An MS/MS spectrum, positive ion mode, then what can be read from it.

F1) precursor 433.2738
strong (>30%): 113.060 [C6H9O2+]
medium (5-30%): 67.055 [C5H7+] 69.070 [C5H9+] 81.070 [C6H9+] 85.065 [C5H9O+] 93.070 [C7H9+] 95.049 [C6H7O+] 95.086 [C7H11+] 105.070 [C8H9+] 107.086 [C8H11+] 109.101 [C8H13+] 119.086 [C9H11+] 121.101 123.117 133.101 135.117 145.101 159.117 173.132 185.132 [C14H17+] 199.112 [C14H15O+] 415.261
What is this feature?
Ion formula probably C29H37O3+. (p = 0.69). Observed at 5.6 min.

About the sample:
Source given for the study: environmental samples
Mass spectrometer: Q Exactive
Study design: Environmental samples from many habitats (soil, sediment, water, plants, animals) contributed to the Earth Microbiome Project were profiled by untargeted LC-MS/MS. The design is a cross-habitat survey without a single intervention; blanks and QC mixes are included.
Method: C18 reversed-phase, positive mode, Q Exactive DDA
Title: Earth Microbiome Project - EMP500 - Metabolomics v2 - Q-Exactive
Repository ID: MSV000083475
